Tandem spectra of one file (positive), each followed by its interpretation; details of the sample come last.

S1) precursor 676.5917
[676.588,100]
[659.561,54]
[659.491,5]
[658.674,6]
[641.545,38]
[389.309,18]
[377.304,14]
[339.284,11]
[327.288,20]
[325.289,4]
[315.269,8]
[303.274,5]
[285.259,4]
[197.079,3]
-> C42H78NO5+; most likely C42H74O5 as [M+NH4]+. No structure assigned. It comes off at 8.1 min.
Assigned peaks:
  676.588 = C42H78NO5+ (precursor)
  659.561 = C42H75O5+ (NH3 lost)
  377.304 = C24H41O3+
  327.288 = C20H39O3+
  325.289 = C24H37+
  315.269 = C22H35O+
  285.259 = C21H33+
  197.079 = C10H13O4+

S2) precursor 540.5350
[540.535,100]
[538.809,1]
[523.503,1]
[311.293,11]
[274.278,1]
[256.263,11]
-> Ion formula C34H70NO3+; adduct and structure open. Likely class: Fatty Acyls. It comes off at 8.1 min.
Assigned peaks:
  540.535 = C34H70NO3+ (precursor)
  311.293 = C20H39O2+
  256.263 = C16H34NO+

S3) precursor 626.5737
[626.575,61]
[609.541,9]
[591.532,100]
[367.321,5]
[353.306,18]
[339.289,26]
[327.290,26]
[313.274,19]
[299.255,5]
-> [M+NH4]+ of DG 35:1, C38H72O5 (rule-based lipid annotation). It comes off at 8.1 min.
Assigned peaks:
  626.575 = C38H76NO5+ (precursor)
  609.541 = C38H73O5+ (NH3 lost)
  591.532 = C38H71O4+ (H2O + NH3 lost)
  367.321 = C23H43O3+
  353.306 = C22H41O3+
  339.289 = C21H39O3+
  327.290 = C20H39O3+
  313.274 = C19H37O3+

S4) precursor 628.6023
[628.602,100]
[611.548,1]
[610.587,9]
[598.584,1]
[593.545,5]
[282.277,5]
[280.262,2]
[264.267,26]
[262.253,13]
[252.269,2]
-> Ion formula C42H78NO2+; adduct and structure open. It comes off at 8.1 min.
Assigned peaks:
  628.602 = C42H78NO2+ (precursor)
  610.587 = C42H76NO+ (H2O lost)
  282.277 = C18H36NO+
  280.262 = C18H34NO+
  264.267 = C18H34N+
  262.253 = C18H32N+
  252.269 = C17H34N+

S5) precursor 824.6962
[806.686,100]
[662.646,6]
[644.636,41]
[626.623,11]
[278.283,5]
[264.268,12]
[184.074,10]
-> Lipid HexCer 43:2;O2 (C49H93NO8, [M+H]+); chains and positions are not fixed. It comes off at 8.1 min.
Assigned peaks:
  806.686 = C49H92NO7+ (H2O lost)
  662.646 = C43H84NO3+
  644.636 = C43H82NO2+
  626.623 = C43H80NO+
  278.283 = C19H36N+
  264.268 = C18H34N+
  184.074 = C9H12O4+•

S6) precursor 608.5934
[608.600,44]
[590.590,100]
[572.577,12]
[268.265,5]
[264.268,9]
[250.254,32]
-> C39H78NO3+; most likely C39H77NO3 as [M+H]+. No structure assigned. Likely class: Sphingolipids. It comes off at 8.2 min.
Assigned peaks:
  608.600 = C39H78NO3+ (precursor)
  590.590 = C39H76NO2+ (H2O lost)
  572.577 = C39H74NO+ (2 H2O lost)
  268.265 = C17H34NO+
  264.268 = C18H34N+
  250.254 = C17H32N+

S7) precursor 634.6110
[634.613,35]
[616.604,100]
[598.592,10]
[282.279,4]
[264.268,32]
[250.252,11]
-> [M+H]+ of Cer 41:2;O2, C41H79NO3 (rule-based lipid annotation). It comes off at 8.2 min.
Assigned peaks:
  634.613 = C41H80NO3+ (precursor)
  616.604 = C41H78NO2+ (H2O lost)
  598.592 = C41H76NO+ (2 H2O lost)
  282.279 = C18H36NO+
  264.268 = C18H34N+
  250.252 = C17H32N+

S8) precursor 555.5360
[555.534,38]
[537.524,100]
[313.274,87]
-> Ion formula C35H71O4+; adduct and structure open. It comes off at 8.3 min.
Assigned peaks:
  555.534 = C35H71O4+ (precursor)
  537.524 = C35H69O3+ (H2O lost)
  313.274 = C19H37O3+

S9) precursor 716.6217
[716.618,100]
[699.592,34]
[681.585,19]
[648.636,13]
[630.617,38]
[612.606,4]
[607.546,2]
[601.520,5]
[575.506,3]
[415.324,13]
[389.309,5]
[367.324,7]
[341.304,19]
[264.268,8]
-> Ion formula C45H82NO5+; adduct and structure open. Likely class: Glycerolipids. It comes off at 8.4 min.
Assigned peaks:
  716.618 = C45H82NO5+ (precursor)
  699.592 = C45H79O5+ (NH3 lost)
  681.585 = C45H77O4+ (H2O + NH3 lost)
  630.617 = C42H80NO2+ (C3H2O3 lost)
  612.606 = C42H78NO+
  607.546 = C42H71O2+
  601.520 = C39H69O4+
  575.506 = C37H67O4+
  389.309 = C28H39N+•
  367.324 = C26H41N+•
  341.304 = C21H41O3+
  264.268 = C18H34N+

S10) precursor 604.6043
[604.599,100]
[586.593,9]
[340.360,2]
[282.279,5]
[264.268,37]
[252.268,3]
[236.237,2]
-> Ion formula C40H78NO2+; adduct and structure open. Likely class: Sphingolipids. It comes off at 8.5 min.
Assigned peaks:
  604.599 = C40H78NO2+ (precursor)
  586.593 = C40H76NO+ (H2O lost)
  282.279 = C18H36NO+
  264.268 = C18H34N+
  252.268 = C17H34N+
  236.237 = C16H30N+

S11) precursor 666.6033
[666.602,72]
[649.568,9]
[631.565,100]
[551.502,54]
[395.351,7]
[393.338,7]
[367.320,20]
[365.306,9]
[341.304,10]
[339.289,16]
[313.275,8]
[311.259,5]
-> C41H80NO5+; most likely C41H76O5 as [M+NH4]+. No structure assigned. Likely class: Glycerolipids. It comes off at 8.5 min.
Assigned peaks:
  666.602 = C41H80NO5+ (precursor)
  631.565 = C41H75O4+ (H2O + NH3 lost)
  551.502 = C35H67O4+
  395.351 = C25H47O3+
  393.338 = C25H45O3+
  367.320 = C23H43O3+
  365.306 = C23H41O3+
  341.304 = C21H41O3+
  339.289 = C21H39O3+
  313.275 = C19H37O3+
  311.259 = C19H35O3+

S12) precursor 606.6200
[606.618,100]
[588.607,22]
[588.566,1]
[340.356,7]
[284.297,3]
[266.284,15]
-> Ion formula C40H80NO2+; adduct and structure open. Likely class: Sphingolipids. It comes off at 8.6 min.
Assigned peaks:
  606.618 = C40H80NO2+ (precursor)
  588.607 = C40H78NO+ (H2O lost)
  340.356 = C22H46NO+
  266.284 = C18H36N+

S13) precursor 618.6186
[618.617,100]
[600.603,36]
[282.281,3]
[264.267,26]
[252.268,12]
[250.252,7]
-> Ion formula C41H80NO2+; adduct and structure open. Likely class: Sphingolipids. It comes off at 8.7 min.
Assigned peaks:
  618.617 = C41H80NO2+ (precursor)
  600.603 = C41H78NO+ (H2O lost)
  264.267 = C18H34N+
  252.268 = C17H34N+
  250.252 = C17H32N+

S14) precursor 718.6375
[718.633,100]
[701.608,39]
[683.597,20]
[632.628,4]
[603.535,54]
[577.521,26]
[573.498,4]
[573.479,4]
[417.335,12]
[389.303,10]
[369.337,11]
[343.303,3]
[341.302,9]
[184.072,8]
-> Fragments are those of a diacylglycerol. Mass fits DG 42:4, C45H80O5, as [M+NH4]+. It comes off at 8.8 min.
Assigned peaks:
  718.633 = C45H84NO5+ (precursor)
  701.608 = C45H81O5+ (NH3 lost)
  683.597 = C45H79O4+ (H2O + NH3 lost)
  603.535 = C39H71O4+
  577.521 = C37H69O4+
  417.335 = C27H45O3+
  389.303 = C25H41O3+
  369.337 = C23H45O3+

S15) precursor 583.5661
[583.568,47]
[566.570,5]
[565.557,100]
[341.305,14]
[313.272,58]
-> Ion formula C37H75O4+; adduct and structure open. Likely class: Glycerolipids. It comes off at 8.8 min.
Assigned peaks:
  583.568 = C37H75O4+ (precursor)
  565.557 = C37H73O3+ (H2O lost)
  341.305 = C21H41O3+
  313.272 = C19H37O3+

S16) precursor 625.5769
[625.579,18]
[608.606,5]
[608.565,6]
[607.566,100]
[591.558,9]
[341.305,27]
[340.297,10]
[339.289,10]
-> Ion formula probably C39H77O5+. It comes off at 8.9 min.
Assigned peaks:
  625.579 = C39H77O5+ (precursor)
  607.566 = C39H75O4+ (H2O lost)
  341.305 = C21H41O3+
  339.289 = C21H39O3+

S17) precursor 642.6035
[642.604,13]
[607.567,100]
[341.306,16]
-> Ion formula probably C39H80NO5+. It comes off at 8.9 min.
Assigned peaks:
  642.604 = C39H80NO5+ (precursor)
  607.567 = C39H75O4+ (H2O + NH3 lost)
  341.306 = C21H41O3+

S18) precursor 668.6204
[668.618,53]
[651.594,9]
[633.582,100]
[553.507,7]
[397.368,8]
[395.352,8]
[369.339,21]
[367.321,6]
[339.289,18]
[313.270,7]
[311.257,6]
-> Level 3: DG 38:1 | C41H78O5 | [M+NH4]+. It comes off at 8.9 min.
Assigned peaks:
  668.618 = C41H82NO5+ (precursor)
  651.594 = C41H79O5+ (NH3 lost)
  633.582 = C41H77O4+ (H2O + NH3 lost)
  397.368 = C25H49O3+
  395.352 = C25H47O3+
  367.321 = C23H43O3+
  339.289 = C21H39O3+
  311.257 = C19H35O3+

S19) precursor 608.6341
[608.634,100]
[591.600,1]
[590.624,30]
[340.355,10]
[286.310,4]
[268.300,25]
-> C40H82NO2+; most likely C40H81NO2 as [M+H]+. No structure assigned. Likely class: Fatty Acyls. It comes off at 8.9 min.
Assigned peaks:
  608.634 = C40H82NO2+ (precursor)
  590.624 = C40H80NO+ (H2O lost)
  340.355 = C22H46NO+
  286.310 = C18H40NO+
  268.300 = C18H38N+
Chance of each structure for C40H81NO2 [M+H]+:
  N-[(2S,3R)-3-hydroxyoctadecan-2-yl]docosanamide, CCCCCCCCCCCCCCCCCCCCCC(=O)NC(C)C(O)CCCCCCCCCCCCCCC (0.30)
  CCCCCCCCCCCCCCCCCCCCCC(=O)NC(CO)CCCCCCCCCCCCCCCC (in silico) (0.05)
  other (0.65)

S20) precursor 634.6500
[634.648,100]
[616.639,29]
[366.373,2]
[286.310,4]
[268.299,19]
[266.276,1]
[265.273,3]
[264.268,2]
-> Ion formula C42H84NO2+; adduct and structure open. It comes off at 8.9 min.
Assigned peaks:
  634.648 = C42H84NO2+ (precursor)
  616.639 = C42H82NO+ (H2O lost)
  366.373 = C24H48NO+
  286.310 = C18H40NO+
  268.299 = C18H38N+
  264.268 = C18H34N+

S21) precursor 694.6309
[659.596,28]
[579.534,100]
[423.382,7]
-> C43H84NO5+; most likely C43H80O5 as [M+NH4]+. No structure assigned. Likely class: Glycerolipids. It comes off at 8.9 min.
Assigned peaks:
  659.596 = C43H79O4+ (H2O + NH3 lost)
  579.534 = C37H71O4+
  423.382 = C27H51O3+

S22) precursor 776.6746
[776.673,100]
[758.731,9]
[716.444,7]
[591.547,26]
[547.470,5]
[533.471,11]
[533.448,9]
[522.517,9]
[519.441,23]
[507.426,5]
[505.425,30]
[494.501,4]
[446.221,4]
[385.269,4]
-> triacylglycerol; TG 45:3; C48H86O6; [M+NH4]+. It comes off at 9.4 min.
Assigned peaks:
  776.673 = C48H90NO6+ (precursor)
  547.470 = C35H63O4+
  522.517 = C38H66+•
  519.441 = C33H59O4+
  507.426 = C31H57NO4+•
  505.425 = C32H57O4+

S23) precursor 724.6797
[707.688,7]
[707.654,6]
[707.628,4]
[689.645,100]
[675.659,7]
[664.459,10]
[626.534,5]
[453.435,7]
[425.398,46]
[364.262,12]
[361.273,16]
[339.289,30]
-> Head-group and chain ions give diacylglycerol: DG 18:1_24:0, C45H86O5, [M+NH4]+. It comes off at 9.6 min.
Assigned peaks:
  707.654 = C45H87O5+ (NH3 lost)
  689.645 = C45H85O4+ (H2O + NH3 lost)
  425.398 = C27H53O3+
  361.273 = C23H37O3+
  339.289 = C21H39O3+

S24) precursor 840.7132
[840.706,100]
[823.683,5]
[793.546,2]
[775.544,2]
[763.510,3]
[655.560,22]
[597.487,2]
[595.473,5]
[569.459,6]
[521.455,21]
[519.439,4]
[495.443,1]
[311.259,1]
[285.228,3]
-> triacylglycerol; TG 50:6; C53H90O6; [M+NH4]+. It comes off at 9.6 min.
Assigned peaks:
  840.706 = C53H94NO6+ (precursor)
  823.683 = C53H91O6+ (NH3 lost)
  597.487 = C39H65O4+
  595.473 = C39H63O4+
  569.459 = C37H61O4+
  521.455 = C33H61O4+
  519.439 = C33H59O4+
  495.443 = C31H59O4+
  311.259 = C19H35O3+

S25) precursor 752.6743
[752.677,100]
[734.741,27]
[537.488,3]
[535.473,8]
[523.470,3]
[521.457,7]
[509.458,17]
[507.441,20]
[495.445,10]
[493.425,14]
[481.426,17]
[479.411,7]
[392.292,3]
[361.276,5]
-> Lipid: TG 43:1 (C46H86O6, [M+NH4]+). Only the total of carbons and double bonds is known. It comes off at 9.7 min.
Assigned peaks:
  752.677 = C46H90NO6+ (precursor)
  537.488 = C34H65O4+
  535.473 = C34H63O4+
  523.470 = C33H63O4+
  521.457 = C33H61O4+
  509.458 = C32H61O4+
  507.441 = C32H59O4+
  493.425 = C31H57O4+
  481.426 = C30H57O4+
  479.411 = C30H55O4+

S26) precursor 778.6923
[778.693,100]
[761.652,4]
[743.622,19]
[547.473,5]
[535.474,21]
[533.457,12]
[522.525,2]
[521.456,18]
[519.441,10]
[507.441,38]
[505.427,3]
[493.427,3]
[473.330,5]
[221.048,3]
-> triacylglycerol; TG 45:2; C48H88O6; [M+NH4]+. It comes off at 9.7 min.
Assigned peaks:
  778.693 = C48H92NO6+ (precursor)
  547.473 = C35H63O4+
  535.474 = C34H63O4+
  533.457 = C34H61O4+
  522.525 = C34H68NO2+
  521.456 = C33H61O4+
  519.441 = C33H59O4+
  507.441 = C32H59O4+
  505.427 = C32H57O4+
  493.427 = C31H57O4+

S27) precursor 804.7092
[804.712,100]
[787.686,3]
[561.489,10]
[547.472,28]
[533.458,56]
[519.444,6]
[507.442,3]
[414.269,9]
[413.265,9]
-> triacylglycerol; TG 47:3; C50H90O6; [M+NH4]+. It comes off at 9.7 min.
Assigned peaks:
  804.712 = C50H94NO6+ (precursor)
  787.686 = C50H91O6+ (NH3 lost)
  561.489 = C36H65O4+
  547.472 = C35H63O4+
  533.458 = C34H61O4+
  519.444 = C33H59O4+
  507.442 = C32H59O4+
  413.265 = C26H37O4+

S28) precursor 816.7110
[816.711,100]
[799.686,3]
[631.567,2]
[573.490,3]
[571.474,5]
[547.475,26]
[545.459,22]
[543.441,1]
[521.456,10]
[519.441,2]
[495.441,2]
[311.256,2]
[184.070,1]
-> [M+NH4]+ of TG 48:4, C51H90O6 (rule-based lipid annotation). It comes off at 9.7 min.
Assigned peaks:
  816.711 = C51H94NO6+ (precursor)
  799.686 = C51H91O6+ (NH3 lost)
  631.567 = C41H75O4+
  573.490 = C37H65O4+
  571.474 = C37H63O4+
  547.475 = C35H63O4+
  545.459 = C35H61O4+
  543.441 = C35H59O4+
  521.456 = C33H61O4+
  519.441 = C33H59O4+
  495.441 = C31H59O4+
  311.256 = C19H35O3+

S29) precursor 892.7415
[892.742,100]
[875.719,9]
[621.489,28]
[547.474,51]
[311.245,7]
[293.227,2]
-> triacylglycerol; TG 54:8; C57H94O6; [M+NH4]+. It comes off at 9.8 min.
Assigned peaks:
  892.742 = C57H98NO6+ (precursor)
  621.489 = C41H65O4+
  547.474 = C35H63O4+
  293.227 = C22H29+

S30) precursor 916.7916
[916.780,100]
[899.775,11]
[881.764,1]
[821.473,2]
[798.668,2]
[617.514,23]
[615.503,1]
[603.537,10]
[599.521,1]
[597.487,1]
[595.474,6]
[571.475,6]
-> C57H106NO7+; most likely C57H102O7 as [M+NH4]+. No structure assigned. Likely class: Glycerolipids. It comes off at 9.8 min.
Assigned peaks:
  899.775 = C57H103O7+ (NH3 lost)
  881.764 = C57H101O6+ (H2O + NH3 lost)
  798.668 = C51H90O6+•
  617.514 = C39H69O5+
  603.537 = C39H71O4+
  599.521 = C36H71O6+
  571.475 = C37H63O4+

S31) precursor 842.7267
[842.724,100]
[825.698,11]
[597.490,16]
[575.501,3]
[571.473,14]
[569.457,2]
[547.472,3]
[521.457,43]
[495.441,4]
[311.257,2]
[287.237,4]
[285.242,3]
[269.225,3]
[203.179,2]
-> triacylglycerol; TG 50:5; C53H92O6; [M+NH4]+. Sum composition; the individual chains are not resolved. It comes off at 9.8 min.
Assigned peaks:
  842.724 = C53H96NO6+ (precursor)
  825.698 = C53H93O6+ (NH3 lost)
  597.490 = C39H65O4+
  575.501 = C37H67O4+
  571.473 = C37H63O4+
  569.457 = C37H61O4+
  547.472 = C35H63O4+
  521.457 = C33H61O4+
  495.441 = C31H59O4+
  311.257 = C19H35O3+
  287.237 = C20H31O+
  285.242 = C17H33O3+
  269.225 = C20H29+
  203.179 = C15H23+

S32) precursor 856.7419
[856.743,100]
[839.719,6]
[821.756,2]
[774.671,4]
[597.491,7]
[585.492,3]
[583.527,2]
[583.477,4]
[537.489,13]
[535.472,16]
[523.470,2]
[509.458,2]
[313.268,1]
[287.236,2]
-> Ion formula C54H98NO6+; adduct and structure open. Likely class: Glycerolipids. It comes off at 10.0 min.
Assigned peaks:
  856.743 = C54H98NO6+ (precursor)
  774.671 = C52H88NO3+ (C2H10O3 lost)
  597.491 = C39H65O4+
  583.527 = C36H71O5+
  537.489 = C34H65O4+
  535.472 = C34H63O4+
  523.470 = C33H63O4+
  509.458 = C32H61O4+
  287.236 = C20H31O+

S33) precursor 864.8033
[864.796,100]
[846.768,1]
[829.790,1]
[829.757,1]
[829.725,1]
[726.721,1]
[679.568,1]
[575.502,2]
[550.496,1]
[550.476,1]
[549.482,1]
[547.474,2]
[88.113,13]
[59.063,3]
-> Ion formula C54H106NO6+; adduct and structure open. Likely class: Glycerolipids. It comes off at 10.1 min.

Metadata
Species: Mus musculus
Study design: Macrophages from wild type and RAGE knockout mice were left untreated or exposed to BSA control, palmitate plus oleate, or conditioned media from adipocytes treated with BSA or palmitate plus oleate. The study examines how fatty acids and genotype affect macrophage lipid levels, with 4 replicates per group.
Genotype: wild type
Material: macrophages
Method: QTOF positive mode
Treatment: adipocyte conditioned medium, BSA
Title: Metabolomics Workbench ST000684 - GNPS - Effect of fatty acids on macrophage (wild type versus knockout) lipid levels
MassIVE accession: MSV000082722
